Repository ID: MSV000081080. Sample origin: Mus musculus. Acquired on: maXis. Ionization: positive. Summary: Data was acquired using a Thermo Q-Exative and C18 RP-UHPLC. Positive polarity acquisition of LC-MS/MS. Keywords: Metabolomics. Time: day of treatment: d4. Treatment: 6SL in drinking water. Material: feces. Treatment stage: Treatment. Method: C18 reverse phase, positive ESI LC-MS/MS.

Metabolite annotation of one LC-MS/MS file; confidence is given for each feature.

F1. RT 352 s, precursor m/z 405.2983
95.0855	35	C7H11+
105.0690	93	C8H9+
107.0863	76	C8H11+
121.1007	43	C9H13+
131.0842	33	C10H11+
133.0988	50
145.1013	49	C11H13+
147.1155	46	C11H15+
159.1167	100	C12H15+
161.1303	79
173.1327	63	C13H17+
177.1268	68	C12H17O+
185.1304	42
191.1411	29
195.1384	40	C12H19O2+
199.1491	43	C15H19+
213.1616	32
215.1759	41
319.2372	51
337.2493	68
355.2625	47	C24H35O2+ (CH6O2 lost)
369.2757	96	C25H37O2+ (2 H2O lost)
Annotation: Composition C25H41O4+; not identified further. Class: Steroids and steroid derivatives.

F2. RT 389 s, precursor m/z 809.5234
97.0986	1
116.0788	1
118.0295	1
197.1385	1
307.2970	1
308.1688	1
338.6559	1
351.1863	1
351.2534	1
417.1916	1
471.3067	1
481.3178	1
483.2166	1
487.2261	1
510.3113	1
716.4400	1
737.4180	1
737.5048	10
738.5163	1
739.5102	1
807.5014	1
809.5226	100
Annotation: No confident match or formula.

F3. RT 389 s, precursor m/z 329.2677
77.0392	18	C6H5+
79.0550	18	C6H7+
81.0705	33	C6H9+
93.0697	30	C7H9+
95.0855	100	C7H11+
96.0901	18
105.0695	43	C8H9+
107.0856	60	C8H11+
108.0905	21
109.1012	93	C8H13+
119.0866	51	C9H11+
121.1008	46	C9H13+
123.1164	26	C9H15+
133.0998	33	C10H13+
135.1162	39	C10H15+
139.1123	19	C9H15O+
145.1023	23	C11H13+
147.1182	17
149.1319	17	C11H17+
155.1061	55	C9H15O2+
161.1324	22	C12H17+
261.2218	24	C18H29O+ (CH8O3 lost)
Annotation: C19H37O4+; most likely C19H36O4 as [M+H]+. No structure assigned.

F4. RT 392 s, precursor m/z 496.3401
86.0964	7	C5H12N+
87.1016	7
104.1072	24	C5H14NO+
105.1126	7
124.0408	8
124.9979	12
149.0910	8
161.1263	7
184.0735	100	C5H15NO4P+
185.0729	10
191.1078	9	C12H15O2+
195.0982	7
199.0354	7	C5H12O6P+
208.1057	7
241.1064	8
313.2780	10
348.2530	8	C21H34NO3+
478.3314	11	C24H49NO6P+ (H2O lost)
479.3103	15	C24H48O7P+ (NH3 lost)
493.3066	7
493.3368	8
496.3392	20	C24H51NO7P+ precursor
Annotation: Composition C24H51NO7P+; not identified further. Class: Glycerophospholipids.

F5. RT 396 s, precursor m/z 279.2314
81.0709	46	C6H9+
91.0552	37	C7H7+
93.0700	46	C7H9+
95.0855	100	C7H11+
96.0904	18
105.0707	61	C8H9+
107.0855	45	C8H11+
109.1020	42	C8H13+
117.0695	30	C9H9+
121.1002	19	C9H13+
128.0620	18
131.0861	40	C10H11+
133.1003	21	C10H13+
135.1163	32	C10H15+
145.0998	27
155.0858	23
163.1470	20	C12H19+
178.0754	22
191.0836	41
204.0954	18
205.1002	20
233.1328	24
Annotation: Composition C18H31O2+; not identified further.

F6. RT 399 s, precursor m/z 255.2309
91.0543	30	C7H7+
93.0698	70	C7H9+
95.0860	33	C7H11+
97.0644	53	C6H9O+
97.1028	31
105.0690	22	C8H9+
107.0851	100	C8H11+
109.1011	38	C8H13+
111.1180	22	C8H15+
115.0231	20
119.0856	20	C9H11+
121.0998	68	C9H13+
125.0964	74	C8H13O+
135.1176	61	C10H15+
139.1185	28
149.0462	18
149.1296	22
177.1620	25
198.9176	19
207.1272	23
214.1374	49
241.0847	21
Annotation: Composition C16H31O2+; not identified further.

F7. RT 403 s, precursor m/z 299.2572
81.0717	53
91.0542	26	C7H7+
93.0710	57	C7H9+
95.0866	100	C7H11+
97.0644	43	C6H9O+
97.1013	18	C7H13+
105.0701	36	C8H9+
107.0857	49	C8H11+
109.1011	36	C8H13+
111.0820	17
119.0859	54	C9H11+
121.1013	44	C9H13+
123.1145	47
133.1006	25	C10H13+
134.1037	17
135.1176	57	C10H15+
137.0948	16	C9H13O+
147.1168	57	C11H15+
149.1313	31	C11H17+
189.1629	19
245.2225	30
263.2312	18
Annotation: Composition C18H35O3+; not identified further.

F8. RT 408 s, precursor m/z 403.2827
109.0992	27
117.0703	25	C9H9+
145.0994	92
147.1171	81	C11H15+
149.1335	28	C11H17+
159.1167	40	C12H15+
161.1308	40
173.1328	33	C13H17+
185.1304	24
187.1475	24	C14H19+
197.1312	31	C15H17+
199.1466	54	C15H19+
211.1461	32
213.1643	54	C16H21+
215.1772	31
227.1440	27	C16H19O+
231.1761	26	C16H23O+
259.1698	29	C17H23O2+
309.2544	92
325.2506	100	C23H33O+ (C2H6O3 lost)
353.2454	48	C24H33O2+ (CH6O2 lost)
355.2610	40	C24H35O2+ (CH4O2 lost)
Annotation: Composition C25H39O4+; not identified further. Class: Steroids and steroid derivatives.

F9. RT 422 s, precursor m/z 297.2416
79.0542	16	C6H7+
81.0712	32	C6H9+
85.0690	15
91.0538	18	C7H7+
93.0708	44	C7H9+
95.0859	23	C7H11+
105.0706	35	C8H9+
107.0852	41	C8H11+
110.0590	19
111.0786	17
119.0868	26	C9H11+
121.1019	39	C9H13+
125.0968	19	C8H13O+
131.0809	24
133.1013	20	C10H13+
135.1158	21	C10H15+
137.1337	17	C10H17+
147.1168	100	C11H15+
149.1329	20	C11H17+
151.1164	16
159.0086	15
173.1315	17
Annotation: Composition C18H33O3+; not identified further.
